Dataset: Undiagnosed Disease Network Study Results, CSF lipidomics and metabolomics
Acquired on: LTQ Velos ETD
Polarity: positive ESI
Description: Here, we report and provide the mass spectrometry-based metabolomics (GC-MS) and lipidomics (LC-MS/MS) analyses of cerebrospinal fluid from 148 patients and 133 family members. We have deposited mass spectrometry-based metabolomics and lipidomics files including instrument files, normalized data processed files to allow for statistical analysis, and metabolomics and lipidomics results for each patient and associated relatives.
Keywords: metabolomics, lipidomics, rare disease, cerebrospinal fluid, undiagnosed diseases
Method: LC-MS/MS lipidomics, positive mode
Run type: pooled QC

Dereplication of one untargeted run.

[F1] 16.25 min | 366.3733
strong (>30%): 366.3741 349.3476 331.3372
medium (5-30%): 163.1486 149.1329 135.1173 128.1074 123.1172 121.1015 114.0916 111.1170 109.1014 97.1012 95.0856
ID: Ion C24H48NO+, likely [M+H]+ of C24H47NO; structure open. Likely class: Fatty Acyls. Confidence 0.98.
Peak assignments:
- 95.0856 C7H11+
- 97.1012 C7H13+
- 109.1014 C8H13+
- 111.1170 C8H15+
- 114.0916 C6H12NO+
- 121.1015 C9H13+
- 123.1172 C9H15+
- 128.1074 C7H14NO+
- 135.1173 C10H15+
- 149.1329 C11H17+
- 163.1486 C12H19+
- 331.3372 C24H43+ (H2O + NH3 lost)
- 349.3476 C24H45O+ (NH3 lost)
- 366.3741 precursor

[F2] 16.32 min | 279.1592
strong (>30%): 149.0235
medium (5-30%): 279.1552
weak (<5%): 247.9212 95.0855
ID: Ion C16H23O4+, likely [M+H]+ of C16H22O4; structure open. Likely class: Benzene and substituted derivatives. Confidence 0.91.
Peak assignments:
- 149.0235 C8H5O3+
Candidates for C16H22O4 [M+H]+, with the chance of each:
- Dibutyl phthalate, CCCCOC(=O)c1ccccc1C(=O)OCCCC (30%)
- Octyl hydrogen phthalate, CCCCCCCCOC(=O)c1ccccc1C(=O)O (8%)
- Diisobutyl phthalate, CC(C)COC(=O)c1ccccc1C(=O)OCC(C)C (6%)
- none of these (56%)

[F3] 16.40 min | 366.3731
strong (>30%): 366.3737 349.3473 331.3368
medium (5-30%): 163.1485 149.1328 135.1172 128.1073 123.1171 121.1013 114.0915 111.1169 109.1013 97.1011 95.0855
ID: Ion C24H48NO+, likely [M+H]+ of C24H47NO; structure open. Confidence 0.98.
Peak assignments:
- 95.0855 C7H11+
- 97.1011 C7H13+
- 109.1013 C8H13+
- 111.1169 C8H15+
- 114.0915 C6H12NO+
- 121.1013 C9H13+
- 123.1171 C9H15+
- 128.1073 C7H14NO+
- 135.1172 C10H15+
- 149.1328 C11H17+
- 163.1485 C12H19+
- 331.3368 C24H43+ (H2O + NH3 lost)
- 349.3473 C24H45O+ (NH3 lost)
- 366.3737 precursor

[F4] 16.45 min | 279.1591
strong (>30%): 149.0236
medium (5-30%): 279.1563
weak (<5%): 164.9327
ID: Ion C16H23O4+, likely [M+H]+ of C16H22O4; structure open. Likely class: Benzene and substituted derivatives. Confidence 0.95.
Peak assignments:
- 149.0236 C8H5O3+
- 279.1563 precursor
Candidates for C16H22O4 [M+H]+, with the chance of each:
- Dibutyl phthalate, CCCCOC(=O)c1ccccc1C(=O)OCCCC (34%)
- Diisobutyl phthalate, CC(C)COC(=O)c1ccccc1C(=O)OCC(C)C (5%)
- none of these (61%)

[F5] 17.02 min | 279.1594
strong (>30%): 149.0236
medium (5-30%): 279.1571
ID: Ion C16H23O4+, likely [M+H]+ of C16H22O4; structure open. Likely class: Benzene and substituted derivatives. Confidence 0.97.
Peak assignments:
- 149.0236 C8H5O3+
- 279.1571 precursor
Candidates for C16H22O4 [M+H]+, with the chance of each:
- Dibutyl phthalate, CCCCOC(=O)c1ccccc1C(=O)OCCCC (30%)
- Octyl hydrogen phthalate, CCCCCCCCOC(=O)c1ccccc1C(=O)O (6%)
- Diisobutyl phthalate, CC(C)COC(=O)c1ccccc1C(=O)OCC(C)C (5%)
- none of these (59%)

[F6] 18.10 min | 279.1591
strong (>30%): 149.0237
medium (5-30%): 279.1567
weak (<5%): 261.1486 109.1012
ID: Ion C16H23O4+, likely [M+H]+ of C16H22O4; structure open. Likely class: Benzene and substituted derivatives. Confidence 0.92.
Peak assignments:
- 149.0237 C8H5O3+
- 279.1567 precursor
Candidates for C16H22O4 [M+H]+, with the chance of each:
- Dibutyl phthalate, CCCCOC(=O)c1ccccc1C(=O)OCCCC (30%)
- Octyl hydrogen phthalate, CCCCCCCCOC(=O)c1ccccc1C(=O)O (6%)
- Diisobutyl phthalate, CC(C)COC(=O)c1ccccc1C(=O)OCC(C)C (4%)
- none of these (60%)

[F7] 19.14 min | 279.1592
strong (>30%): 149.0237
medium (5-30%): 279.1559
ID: Ion C16H23O4+, likely [M+H]+ of C16H22O4; structure open. Likely class: Benzene and substituted derivatives. Confidence 0.92.
Peak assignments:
- 149.0237 C8H5O3+
Candidates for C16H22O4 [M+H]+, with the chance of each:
- Dibutyl phthalate, CCCCOC(=O)c1ccccc1C(=O)OCCCC (30%)
- Octyl hydrogen phthalate, CCCCCCCCOC(=O)c1ccccc1C(=O)O (7%)
- Diisobutyl phthalate, CC(C)COC(=O)c1ccccc1C(=O)OCC(C)C (6%)
- none of these (57%)

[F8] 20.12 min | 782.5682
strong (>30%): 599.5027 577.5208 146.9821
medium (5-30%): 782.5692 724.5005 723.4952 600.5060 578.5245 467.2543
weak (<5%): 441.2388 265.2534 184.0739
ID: [M+Na]+ of PC 34:1, C42H82NO8P. Confidence 0.96.
Peak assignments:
- 146.9821 C2H5NaO4P+
- 467.2543 C23H41NaO6P+
- 577.5208 C37H69O4+
- 723.4952 C39H73NaO8P+ (C3H9N lost)
- 782.5692 precursor

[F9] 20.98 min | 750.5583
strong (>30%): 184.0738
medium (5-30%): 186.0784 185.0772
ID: Unassigned.

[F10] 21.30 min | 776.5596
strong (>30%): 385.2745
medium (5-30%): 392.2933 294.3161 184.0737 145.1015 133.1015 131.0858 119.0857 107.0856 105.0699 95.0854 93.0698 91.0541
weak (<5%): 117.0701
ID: Composition C45H79NO7P+; not identified further. Likely class: Glycerophospholipids. Confidence 1.00.
Peak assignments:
- 91.0541 C7H7+
- 93.0698 C7H9+
- 95.0854 C7H11+
- 105.0699 C8H9+
- 107.0856 C8H11+
- 117.0701 C9H9+
- 119.0857 C9H11+
- 131.0858 C10H11+
- 133.1015 C10H13+
- 145.1015 C11H13+
- 184.0737 C5H15NO4P+
- 294.3161 C20H40N+
- 385.2745 C25H37O3+
- 392.2933 C20H43NO4P+

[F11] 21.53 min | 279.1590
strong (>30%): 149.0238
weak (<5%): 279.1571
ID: Ion C16H23O4+, likely [M+H]+ of C16H22O4; structure open. Likely class: Benzene and substituted derivatives. Confidence 0.91.
Peak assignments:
- 149.0238 C8H5O3+
- 279.1571 precursor
Candidates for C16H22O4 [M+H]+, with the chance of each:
- Dibutyl phthalate, CCCCOC(=O)c1ccccc1C(=O)OCCCC (30%)
- Octyl hydrogen phthalate, CCCCCCCCOC(=O)c1ccccc1C(=O)O (7%)
- Diisobutyl phthalate, CC(C)COC(=O)c1ccccc1C(=O)OCC(C)C (6%)
- none of these (57%)

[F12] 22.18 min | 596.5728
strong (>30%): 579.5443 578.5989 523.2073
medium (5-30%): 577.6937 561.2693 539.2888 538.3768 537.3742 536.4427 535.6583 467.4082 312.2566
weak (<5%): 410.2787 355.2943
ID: No confident match or formula.

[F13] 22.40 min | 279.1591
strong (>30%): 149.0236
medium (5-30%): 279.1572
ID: Ion C16H23O4+, likely [M+H]+ of C16H22O4; structure open. Likely class: Benzene and substituted derivatives. Confidence 0.95.
Peak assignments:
- 149.0236 C8H5O3+
- 279.1572 precursor
Candidates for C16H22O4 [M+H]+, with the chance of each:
- Dibutyl phthalate, CCCCOC(=O)c1ccccc1C(=O)OCCCC (34%)
- Octyl hydrogen phthalate, CCCCCCCCOC(=O)c1ccccc1C(=O)O (7%)
- Diisobutyl phthalate, CC(C)COC(=O)c1ccccc1C(=O)OCC(C)C (6%)
- none of these (53%)

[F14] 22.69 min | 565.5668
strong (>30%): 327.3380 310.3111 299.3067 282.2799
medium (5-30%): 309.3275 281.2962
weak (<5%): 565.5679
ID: Composition C36H73N2O2+; not identified further. Likely class: Fatty Acyls. Confidence 1.00.
Peak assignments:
- 281.2962 C18H37N2+
- 282.2799 C18H36NO+
- 299.3067 C18H39N2O+
- 309.3275 C20H41N2+
- 310.3111 C20H40NO+
- 327.3380 C20H43N2O+
- 565.5679 precursor

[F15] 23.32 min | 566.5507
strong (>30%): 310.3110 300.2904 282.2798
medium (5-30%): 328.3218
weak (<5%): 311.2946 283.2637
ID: Composition C36H72NO3+; not identified further. Confidence 1.00.
Peak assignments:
- 282.2798 C18H36NO+
- 300.2904 C18H38NO2+
- 310.3110 C20H40NO+
- 328.3218 C20H42NO2+

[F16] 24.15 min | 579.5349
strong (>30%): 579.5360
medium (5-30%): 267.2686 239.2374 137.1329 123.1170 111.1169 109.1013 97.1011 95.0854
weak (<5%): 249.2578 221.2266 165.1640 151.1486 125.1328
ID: Composition C37H71O4+; not identified further. Confidence 1.00.
Peak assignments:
- 95.0854 C7H11+
- 97.1011 C7H13+
- 109.1013 C8H13+
- 111.1169 C8H15+
- 123.1170 C9H15+
- 125.1328 C9H17+
- 137.1329 C10H17+
- 151.1486 C11H19+
- 165.1640 C12H21+
- 221.2266 C16H29+
- 239.2374 C16H31O+
- 249.2578 C18H33+
- 267.2686 C18H35O+
- 579.5360 precursor

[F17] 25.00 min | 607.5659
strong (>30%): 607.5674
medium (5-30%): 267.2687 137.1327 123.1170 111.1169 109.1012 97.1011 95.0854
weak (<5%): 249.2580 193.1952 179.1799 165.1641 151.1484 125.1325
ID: Composition C39H75O4+; not identified further. Likely class: Glycerolipids. Confidence 1.00.
Peak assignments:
- 95.0854 C7H11+
- 97.1011 C7H13+
- 109.1012 C8H13+
- 111.1169 C8H15+
- 123.1170 C9H15+
- 125.1325 C9H17+
- 137.1327 C10H17+
- 151.1484 C11H19+
- 165.1641 C12H21+
- 193.1952 C14H25+
- 249.2580 C18H33+
- 267.2687 C18H35O+
- 607.5674 precursor

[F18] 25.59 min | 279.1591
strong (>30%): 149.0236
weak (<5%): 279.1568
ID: Ion C16H23O4+, likely [M+H]+ of C16H22O4; structure open. Likely class: Benzene and substituted derivatives. Confidence 0.90.
Peak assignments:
- 149.0236 C8H5O3+
- 279.1568 precursor
Candidates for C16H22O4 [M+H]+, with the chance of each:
- Dibutyl phthalate, CCCCOC(=O)c1ccccc1C(=O)OCCCC (30%)
- Octyl hydrogen phthalate, CCCCCCCCOC(=O)c1ccccc1C(=O)O (7%)
- Diisobutyl phthalate, CC(C)COC(=O)c1ccccc1C(=O)OCC(C)C (6%)
- none of these (57%)

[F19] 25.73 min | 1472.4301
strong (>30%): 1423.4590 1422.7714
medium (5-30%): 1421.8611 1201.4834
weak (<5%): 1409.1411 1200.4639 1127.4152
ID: No annotation.

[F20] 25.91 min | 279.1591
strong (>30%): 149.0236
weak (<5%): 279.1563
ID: Ion C16H23O4+, likely [M+H]+ of C16H22O4; structure open. Likely class: Benzene and substituted derivatives. Confidence 0.91.
Peak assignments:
- 149.0236 C8H5O3+
- 279.1563 precursor
Candidates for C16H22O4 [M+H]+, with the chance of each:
- Dibutyl phthalate, CCCCOC(=O)c1ccccc1C(=O)OCCCC (30%)
- Octyl hydrogen phthalate, CCCCCCCCOC(=O)c1ccccc1C(=O)O (7%)
- Diisobutyl phthalate, CC(C)COC(=O)c1ccccc1C(=O)OCC(C)C (6%)
- none of these (57%)

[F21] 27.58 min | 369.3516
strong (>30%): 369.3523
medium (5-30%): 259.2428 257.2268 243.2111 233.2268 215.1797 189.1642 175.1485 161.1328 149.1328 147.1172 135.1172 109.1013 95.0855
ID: Composition C27H45+; not identified further. Confidence 1.00.
Peak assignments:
- 95.0855 C7H11+
- 109.1013 C8H13+
- 135.1172 C10H15+
- 147.1172 C11H15+
- 149.1328 C11H17+
- 161.1328 C12H17+
- 175.1485 C13H19+
- 189.1642 C14H21+
- 215.1797 C16H23+
- 233.2268 C17H29+
- 243.2111 C18H27+
- 257.2268 C19H29+
- 259.2428 C19H31+
- 369.3523 precursor

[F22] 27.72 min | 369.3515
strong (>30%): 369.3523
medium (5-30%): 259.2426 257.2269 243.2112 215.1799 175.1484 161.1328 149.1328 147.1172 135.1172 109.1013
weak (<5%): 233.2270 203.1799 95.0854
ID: Composition C27H45+; not identified further. Likely class: Steroids and steroid derivatives. Confidence 1.00.
Peak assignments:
- 95.0854 C7H11+
- 109.1013 C8H13+
- 135.1172 C10H15+
- 147.1172 C11H15+
- 149.1328 C11H17+
- 161.1328 C12H17+
- 175.1484 C13H19+
- 203.1799 C15H23+
- 215.1799 C16H23+
- 233.2270 C17H29+
- 243.2112 C18H27+
- 257.2269 C19H29+
- 259.2426 C19H31+
- 369.3523 precursor

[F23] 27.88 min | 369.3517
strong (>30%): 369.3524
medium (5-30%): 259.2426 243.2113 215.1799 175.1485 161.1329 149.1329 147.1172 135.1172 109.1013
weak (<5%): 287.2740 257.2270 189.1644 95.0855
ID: Composition C27H45+; not identified further. Confidence 1.00.
Peak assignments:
- 95.0855 C7H11+
- 109.1013 C8H13+
- 135.1172 C10H15+
- 147.1172 C11H15+
- 149.1329 C11H17+
- 161.1329 C12H17+
- 175.1485 C13H19+
- 189.1644 C14H21+
- 215.1799 C16H23+
- 243.2113 C18H27+
- 257.2270 C19H29+
- 259.2426 C19H31+
- 287.2740 C21H35+ (C6H10 lost)
- 369.3524 precursor

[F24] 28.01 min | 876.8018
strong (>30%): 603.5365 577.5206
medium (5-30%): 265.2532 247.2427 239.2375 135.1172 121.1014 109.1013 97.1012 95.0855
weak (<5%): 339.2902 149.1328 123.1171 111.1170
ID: Level 3: TG 52:2 | C55H102O6 | [M+NH4]+.
Peak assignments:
- 95.0855 C7H11+
- 97.1012 C7H13+
- 109.1013 C8H13+
- 121.1014 C9H13+
- 123.1171 C9H15+
- 135.1172 C10H15+
- 149.1328 C11H17+
- 239.2375 C16H31O+
- 247.2427 C18H31+
- 265.2532 C18H33O+
- 577.5206 C37H69O4+
- 603.5365 C39H71O4+

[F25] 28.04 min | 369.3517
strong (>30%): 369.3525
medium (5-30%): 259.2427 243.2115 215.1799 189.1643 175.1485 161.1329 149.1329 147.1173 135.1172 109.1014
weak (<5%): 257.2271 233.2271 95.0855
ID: Composition C27H45+; not identified further. Likely class: Steroids and steroid derivatives. Confidence 1.00.
Peak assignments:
- 95.0855 C7H11+
- 109.1014 C8H13+
- 135.1172 C10H15+
- 147.1173 C11H15+
- 149.1329 C11H17+
- 161.1329 C12H17+
- 175.1485 C13H19+
- 189.1643 C14H21+
- 215.1799 C16H23+
- 233.2271 C17H29+
- 243.2115 C18H27+
- 257.2271 C19H29+
- 259.2427 C19H31+
- 369.3525 precursor

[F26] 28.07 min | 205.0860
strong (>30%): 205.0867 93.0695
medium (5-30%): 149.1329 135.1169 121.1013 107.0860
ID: Composition C12H13O3+; not identified further. Confidence 0.97.
Peak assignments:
- 93.0695 C7H9+
- 107.0860 C8H11+ (C4H2O3 lost)
- 121.1013 C9H13+ (C3O3 lost)
- 205.0867 precursor

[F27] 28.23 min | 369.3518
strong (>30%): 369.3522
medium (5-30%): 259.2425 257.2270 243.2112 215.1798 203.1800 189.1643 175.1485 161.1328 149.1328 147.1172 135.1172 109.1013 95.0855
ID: Composition C27H45+; not identified further. Likely class: Steroids and steroid derivatives. Confidence 1.00.
Peak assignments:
- 95.0855 C7H11+
- 109.1013 C8H13+
- 135.1172 C10H15+
- 147.1172 C11H15+
- 149.1328 C11H17+
- 161.1328 C12H17+
- 175.1485 C13H19+
- 189.1643 C14H21+
- 203.1800 C15H23+
- 215.1798 C16H23+
- 243.2112 C18H27+
- 257.2270 C19H29+
- 259.2425 C19H31+
- 369.3522 precursor

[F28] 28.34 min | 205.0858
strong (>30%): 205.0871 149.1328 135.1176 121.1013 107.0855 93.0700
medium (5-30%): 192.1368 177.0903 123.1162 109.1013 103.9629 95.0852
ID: Composition C12H13O3+; not identified further. Confidence 0.97.
Peak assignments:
- 93.0700 C7H9+
- 107.0855 C8H11+ (C4H2O3 lost)
- 121.1013 C9H13+ (C3O3 lost)
- 205.0871 precursor

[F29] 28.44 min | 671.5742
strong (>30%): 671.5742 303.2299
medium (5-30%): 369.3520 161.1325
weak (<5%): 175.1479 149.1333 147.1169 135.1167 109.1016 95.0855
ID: [M+Na]+ of C45H76O2. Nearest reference: CE 18:2; the fit is partial. Compound class: cholesteryl ester.
Peak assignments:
- 161.1325 C12H17+
- 303.2299 C18H32NaO2+
- 369.3520 C27H45+
- 671.5742 precursor

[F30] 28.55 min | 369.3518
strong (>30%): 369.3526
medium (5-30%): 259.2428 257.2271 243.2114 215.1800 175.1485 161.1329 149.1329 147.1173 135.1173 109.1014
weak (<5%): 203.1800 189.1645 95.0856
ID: Composition C27H45+; not identified further. Likely class: Steroids and steroid derivatives. Confidence 1.00.
Peak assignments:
- 95.0856 C7H11+
- 109.1014 C8H13+
- 135.1173 C10H15+
- 147.1173 C11H15+
- 149.1329 C11H17+
- 161.1329 C12H17+
- 175.1485 C13H19+
- 189.1645 C14H21+
- 203.1800 C15H23+
- 215.1800 C16H23+
- 243.2114 C18H27+
- 257.2271 C19H29+
- 259.2428 C19H31+
- 369.3526 precursor

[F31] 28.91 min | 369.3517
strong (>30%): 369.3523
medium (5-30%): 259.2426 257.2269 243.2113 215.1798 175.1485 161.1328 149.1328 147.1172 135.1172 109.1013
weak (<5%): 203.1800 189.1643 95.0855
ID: Composition C27H45+; not identified further. Likely class: Steroids and steroid derivatives. Confidence 1.00.
Peak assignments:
- 95.0855 C7H11+
- 109.1013 C8H13+
- 135.1172 C10H15+
- 147.1172 C11H15+
- 149.1328 C11H17+
- 161.1328 C12H17+
- 175.1485 C13H19+
- 189.1643 C14H21+
- 203.1800 C15H23+
- 215.1798 C16H23+
- 243.2113 C18H27+
- 257.2269 C19H29+
- 259.2426 C19H31+
- 369.3523 precursor

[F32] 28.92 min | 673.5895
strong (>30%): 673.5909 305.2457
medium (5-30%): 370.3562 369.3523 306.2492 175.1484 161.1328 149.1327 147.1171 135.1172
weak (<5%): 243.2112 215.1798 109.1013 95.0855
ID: Ion C45H78NaO2+, likely [M+Na]+ of C45H78O2; structure open. Likely class: Steroids and steroid derivatives. Confidence 0.97.
Peak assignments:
- 109.1013 C8H13+
- 135.1172 C10H15+
- 147.1171 C11H15+
- 149.1327 C11H17+
- 161.1328 C12H17+
- 175.1484 C13H19+
- 305.2457 C18H34NaO2+
- 369.3523 C27H45+
- 673.5909 precursor

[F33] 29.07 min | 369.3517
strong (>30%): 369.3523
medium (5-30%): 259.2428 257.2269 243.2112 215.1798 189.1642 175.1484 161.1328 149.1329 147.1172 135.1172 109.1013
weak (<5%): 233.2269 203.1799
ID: Composition C27H45+; not identified further. Likely class: Steroids and steroid derivatives. Confidence 1.00.
Peak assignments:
- 109.1013 C8H13+
- 135.1172 C10H15+
- 147.1172 C11H15+
- 149.1329 C11H17+
- 161.1328 C12H17+
- 175.1484 C13H19+
- 189.1642 C14H21+
- 203.1799 C15H23+
- 215.1798 C16H23+
- 233.2269 C17H29+
- 243.2112 C18H27+
- 257.2269 C19H29+
- 259.2428 C19H31+
- 369.3523 precursor

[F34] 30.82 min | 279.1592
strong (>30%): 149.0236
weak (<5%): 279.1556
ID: Ion C16H23O4+, likely [M+H]+ of C16H22O4; structure open. Confidence 0.95.
Peak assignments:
- 149.0236 C8H5O3+
Candidates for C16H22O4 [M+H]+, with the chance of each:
- Dibutyl phthalate, CCCCOC(=O)c1ccccc1C(=O)OCCCC (34%)
- Octyl hydrogen phthalate, CCCCCCCCOC(=O)c1ccccc1C(=O)O (6%)
- Diisobutyl phthalate, CC(C)COC(=O)c1ccccc1C(=O)OCC(C)C (6%)
- none of these (54%)

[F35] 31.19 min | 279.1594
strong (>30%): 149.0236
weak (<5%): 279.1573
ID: Ion C16H23O4+, likely [M+H]+ of C16H22O4; structure open. Likely class: Benzene and substituted derivatives. Confidence 0.91.
Peak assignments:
- 149.0236 C8H5O3+
- 279.1573 precursor
Candidates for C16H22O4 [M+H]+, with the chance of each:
- Dibutyl phthalate, CCCCOC(=O)c1ccccc1C(=O)OCCCC (34%)
- Octyl hydrogen phthalate, CCCCCCCCOC(=O)c1ccccc1C(=O)O (6%)
- Diisobutyl phthalate, CC(C)COC(=O)c1ccccc1C(=O)OCC(C)C (6%)
- none of these (54%)

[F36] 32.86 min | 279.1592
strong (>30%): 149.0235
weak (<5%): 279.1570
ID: Ion C16H23O4+, likely [M+H]+ of C16H22O4; structure open. Likely class: Benzene and substituted derivatives. Confidence 0.94.
Peak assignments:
- 149.0235 C8H5O3+
- 279.1570 precursor
Candidates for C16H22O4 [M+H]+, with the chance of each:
- Dibutyl phthalate, CCCCOC(=O)c1ccccc1C(=O)OCCCC (34%)
- Octyl hydrogen phthalate, CCCCCCCCOC(=O)c1ccccc1C(=O)O (6%)
- Diisobutyl phthalate, CC(C)COC(=O)c1ccccc1C(=O)OCC(C)C (6%)
- none of these (54%)
